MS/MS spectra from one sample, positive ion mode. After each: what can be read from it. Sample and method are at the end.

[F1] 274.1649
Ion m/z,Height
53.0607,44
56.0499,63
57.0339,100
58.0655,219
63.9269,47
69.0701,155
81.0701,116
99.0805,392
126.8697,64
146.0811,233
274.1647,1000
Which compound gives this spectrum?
Best ion formula, uncertain: C13H24NO5+. Confidence 0.58. tR 170 s.
Assigned peaks: 56.0499 C3H6N+; 57.0339 C3H5O+; 58.0655 C3H8N+; 69.0701 C5H9+; 81.0701 C6H9+; 99.0805 C6H11O+; 146.0811 C6H12NO3+; 274.1647 precursor

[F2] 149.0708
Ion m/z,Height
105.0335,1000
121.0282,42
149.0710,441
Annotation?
Likely formula C8H8N2O ([M+H]+, ion C8H9N2O+). Confidence 0.91. tR 170 s.
Chance of each structure for C8H8N2O [M+H]+: 5-methyl-1,3-dihydrobenzimidazol-2-one, Cc1ccc2[nH]c(=O)[nH]c2c1: 0.28; 4-methyl-1,3-dihydrobenzimidazol-2-one, Cc1cccc2[nH]c(=O)[nH]c12: 0.05; something else: 0.67
Assigned peaks: 105.0335 C7H5O+ (loss of CH4N2); 149.0710 precursor

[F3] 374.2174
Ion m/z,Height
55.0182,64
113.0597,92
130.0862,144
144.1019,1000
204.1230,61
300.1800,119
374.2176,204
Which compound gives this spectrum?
Level 4: C18H32NO7+. tR 201 s.
Assigned peaks: 55.0182 C3H3O+; 113.0597 C6H9O2+; 204.1230 C9H18NO4+; 300.1800 C15H26NO5+ (loss of C3H6O2); 374.2176 precursor

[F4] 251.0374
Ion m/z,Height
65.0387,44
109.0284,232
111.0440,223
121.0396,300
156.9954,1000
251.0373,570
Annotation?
C12H10O4S, seen as [M+H]+. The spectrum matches Bisphenol S, O=S(=O)(c1ccc(O)cc1)c1ccc(O)cc1 (MSI level 2). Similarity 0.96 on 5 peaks. tR 203 s.
Assigned peaks: 65.0387 C5H5+; 109.0284 C6H5O2+; 111.0440 C6H7O2+; 156.9954 C6H5O3S+ from *S(=O)(=O)c1ccc(O)cc1; 251.0373 precursor

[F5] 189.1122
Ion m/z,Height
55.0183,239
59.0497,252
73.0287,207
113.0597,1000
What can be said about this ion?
The ion is C9H17O4+. Confidence 0.99. tR 206 s.
Assigned peaks: 55.0183 C3H3O+; 59.0497 C3H7O+; 73.0287 C3H5O2+; 113.0597 C6H9O2+ (loss of C3H8O2)

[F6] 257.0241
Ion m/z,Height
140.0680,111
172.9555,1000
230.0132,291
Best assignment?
Likely formula C11H10Cl2N2O ([M+H]+, ion C11H11Cl2N2O+). Confidence 0.93. tR 264 s.
Assigned peaks: 172.9555 C7H3Cl2O+ (loss of C4H8N2); 230.0132 C10H10Cl2NO+ (loss of HCN)

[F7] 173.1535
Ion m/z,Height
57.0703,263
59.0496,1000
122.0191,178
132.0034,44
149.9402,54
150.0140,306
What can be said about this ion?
Likely formula C10H20O2 ([M+H]+, ion C10H21O2+). Confidence 0.96. tR 279 s.
Chance of each structure for C10H20O2 [M+H]+: Heptanal propyleneglycol acetal, CCCCCCC1OCC(C)O1: 0.44; something else: 0.56
Assigned peaks: 57.0703 C4H9+; 59.0496 C3H7O+

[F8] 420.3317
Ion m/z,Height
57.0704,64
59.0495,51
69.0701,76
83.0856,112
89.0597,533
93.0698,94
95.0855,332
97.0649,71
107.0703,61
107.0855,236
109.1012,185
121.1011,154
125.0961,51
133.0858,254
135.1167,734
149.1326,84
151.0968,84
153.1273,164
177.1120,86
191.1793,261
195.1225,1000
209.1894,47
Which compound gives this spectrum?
Likely formula C22H42O6 ([M+NH4]+, ion C22H46NO6+). Confidence 0.91. tR 337 s.
Assigned peaks: 57.0704 C4H9+; 59.0495 C3H7O+; 69.0701 C5H9+; 83.0856 C6H11+; 93.0698 C7H9+; 95.0855 C7H11+; 97.0649 C6H9O+; 107.0703 C4H11O3+; 107.0855 C8H11+; 109.1012 C8H13+; 121.1011 C9H13+; 125.0961 C8H13O+; 135.1167 C10H15+; 149.1326 C11H17+; 151.0968 C6H15O4+; 153.1273 C10H17O+; 191.1793 C14H23+; 195.1225 C8H19O5+; 209.1894 C14H25O+

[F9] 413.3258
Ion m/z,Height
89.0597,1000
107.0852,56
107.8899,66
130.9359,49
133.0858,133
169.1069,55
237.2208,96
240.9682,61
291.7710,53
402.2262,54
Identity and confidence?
The ion is C24H45O5+. Confidence 0.98. tR 375 s.
Assigned peaks: 107.0852 C8H11+; 237.2208 C16H29O+

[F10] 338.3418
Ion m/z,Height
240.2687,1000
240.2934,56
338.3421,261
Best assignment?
The ion is C22H44NO+. Confidence 0.94. tR 408 s.
Chance of each structure for C22H43NO [M+H]+: C=C(C)CCCCCCCN(CCCCCC)CC1(CO)CCC1: 0.11; something else: 0.89
Assigned peaks: 240.2687 C16H34N+ (loss of C6H10O); 338.3421 precursor

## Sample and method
Source given for the study: environmental samples
Instrument: Q Exactive
This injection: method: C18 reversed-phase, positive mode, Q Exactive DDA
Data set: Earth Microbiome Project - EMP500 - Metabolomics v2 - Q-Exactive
